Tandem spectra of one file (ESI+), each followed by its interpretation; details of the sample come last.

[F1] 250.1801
strong (>30%): 70.0652 [C4H8N+] 86.0601 [C4H8NO+] 96.0444 [C5H6NO+] 250.1800 [precursor]
medium (5-30%): 55.0546 [C4H7+] 67.0545 [C5H7+] 81.0699 [C6H9+] 95.0856 [C7H11+] 97.1012 [C7H13+] 107.0856 [C8H11+] 116.1068 [C6H14NO+] 125.0962 [C8H13O+] 171.0473 191.0701 200.1461 205.0850 215.0735 233.0798
Assignment: The ion is C15H24NO2+. Estimated probability 1.00. Retention time: 1.3 min.
Structure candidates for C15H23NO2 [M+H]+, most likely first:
1-(2,3-dihydro-1H-pyrrol-1-yl)-2-methyldec-8-ene-1,3-dione, CC=CCCCCC(=O)C(C)C(=O)N1C=CCC1, p=18%
not listed, p=82%

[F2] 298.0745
strong (>30%): 206.0636 [C11H12NOS+ loss of C2H4O4] 252.0690 [C12H14NO3S+ loss of CH2O2] 298.0745 [precursor]
medium (5-30%): 67.0544 [C5H7+] 71.0856 [C5H11+] 81.0699 [C6H9+] 95.0856 [C7H11+] 97.1012 [C7H13+] 99.0805 [C6H11O+] 109.1013 [C8H13+] 130.0652 [C9H8N+] 164.0528 [C9H10NS+] 173.0838 210.0585 [C10H12NO2S+ loss of C3H4O3] 234.0584 [C12H12NO2S+ loss of CH2O2 + H2O] 253.0721 279.2320
weak (<5%): 271.0495
Assignment: Likely formula C13H15NO5S ([M+H]+, ion C13H16NO5S+). Estimated probability 0.91. Retention time: 1.2 min.

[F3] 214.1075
strong (>30%): 172.0968 [C8H14NO3+ loss of C2H2O]
medium (5-30%): 57.0702 [C4H9+] 85.0648 [C5H9O+] 86.0965 [C5H12N+] 95.0492 [C6H7O+] 113.0597 [C6H9O2+] 125.0234 [C6H5O3+ loss of C4H11NO] 151.0733 169.0974 179.0704 [C10H11O3+ loss of H2O + NH3] 214.1076 [precursor]
weak (<5%): 57.0338 81.0335 [C5H5O+] 97.0285 99.0441 [C5H7O2+] 173.1003 196.0969 [C10H14NO3+ loss of H2O] 197.0808 [C10H13O4+ loss of NH3]
Assignment: The ion is C10H16NO4+. Estimated probability 0.99. Retention time: 1.3 min.

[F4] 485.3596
strong (>30%): 102.0915 [C5H12NO+] 184.1698 [C11H22NO+] 485.3587 [precursor]
medium (5-30%): 84.0809 [C5H10N+] 123.1169 [C9H15+] 128.1071 [C7H14NO+] 302.1969 [C15H28NO5+] 385.2698 [C20H37N2O5+]
weak (<5%): 62.0604 81.0699 103.0948 162.0768 185.1729 202.1069 [C9H16NO4+] 345.2378
Assignment: Likely formula C26H48N2O6 ([M+H]+, ion C26H49N2O6+). Class: Piperidines. Estimated probability 0.98. Retention time: 1.2 min.
Structure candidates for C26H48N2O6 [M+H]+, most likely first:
CC1(C)CC(OC(=O)CCC(=O)OC2CC(C)(C)N(CCO)C(C)(C)C2)CC(C)(C)N1CCO, p=49%
CCON1C(C)(C)CC(OC(=O)CCC(=O)OC2CC(C)(C)N(OCC)C(C)(C)C2)CC1(C)C, p=5%
not listed, p=46%

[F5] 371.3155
strong (>30%): 101.0598 [C5H9O2+] 111.0441 [C6H7O2+] 129.0547 [C6H9O3+] 147.0652 [C6H11O4+]
medium (5-30%): 55.0546 [C4H7+] 57.0702 [C4H9+] 71.0856 [C5H11+] 83.0490 [C5H7O+]
weak (<5%): 73.0286 95.0855 97.1014 102.0632 112.0474 130.0584 148.0688 259.1898 [C14H27O4+]
Assignment: Putatively Di(2-ethylhexyl) adipate (C22H42O4, [M+H]+): CCCCC(CC)COC(=O)CCCCC(=O)OCC(CC)CCCC. (Lipids and lipid-like molecules > Fatty Acyls). Retention time: 1.3 min.

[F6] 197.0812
strong (>30%): 125.0234 [C6H5O3+ loss of C4H8O] 137.0598 [C8H9O2+ loss of C2H4O2] 139.0391 [C7H7O3+ loss of C3H6O] 142.0499 153.0910 [C9H13O2+ loss of CO2] 181.0860 197.0811 [precursor]
medium (5-30%): 81.0699 [C6H9+] 97.0284 [C5H5O2+] 109.0649 [C7H9O+ loss of C3H4O3] 111.0805 [C7H11O+ loss of C3H2O3] 115.0390 [C5H7O3+ loss of C5H6O] 125.0597 [C7H9O2+ loss of C3H4O2] 136.0394 139.0754 [C8H11O2+ loss of C2H2O2] 151.0755 [C9H11O2+ loss of CH2O2] 179.0701 [C10H11O3+ loss of H2O] 180.1020
Assignment: The ion is C10H13O4+. Estimated probability 0.99. Retention time: 1.2 min.

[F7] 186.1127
strong (>30%): 57.0702 [C4H9+] 85.0284 [C4H5O2+] 102.0550 [C4H8NO2+ loss of C5H8O] 102.0914 [C5H12NO+ loss of C4H4O2] 107.0856 [C8H11+ loss of CH5NO3] 125.0961 [C8H13O+ loss of CH3NO2]
medium (5-30%): 67.0544 [C5H7+] 70.0652 [C4H8N+] 79.0543 [C6H7+] 81.0699 [C6H9+] 85.0648 [C5H9O+] 93.0699 [C7H9+ loss of C2H7NO3] 97.1012 [C7H13+ loss of C2H3NO3] 121.1012 125.0598 [C7H9O2+ loss of C2H7NO] 143.1067 [C8H15O2+ loss of HNCO] 149.0962 167.1068
Assignment: The ion is C9H16NO3+. Estimated probability 0.99. Retention time: 1.2 min.

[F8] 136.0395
strong (>30%): 108.0444 [C6H6NO+ loss of CO] 136.0394 [precursor]
medium (5-30%): 80.0495 [C5H6N+ loss of C2O2] 91.0543 119.0492
weak (<5%): 53.0389 79.0543 81.0700 93.0699 95.0368 95.0492 107.0491 109.0286 [C6H5O2+ loss of HCN] 109.0479 109.0648 123.0315 126.0550 127.0390
Assignment: The ion is C7H6NO2+. Class: Benzene and substituted derivatives. May be an in-source fragment. Estimated probability 1.00. Retention time: 1.2 min.

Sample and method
Source: Alternaria
Instrument: Q Exactive
Sample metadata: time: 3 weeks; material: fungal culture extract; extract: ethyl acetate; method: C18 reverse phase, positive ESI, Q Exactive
Study: Chemical and Genetic Fungal Diversity
MassIVE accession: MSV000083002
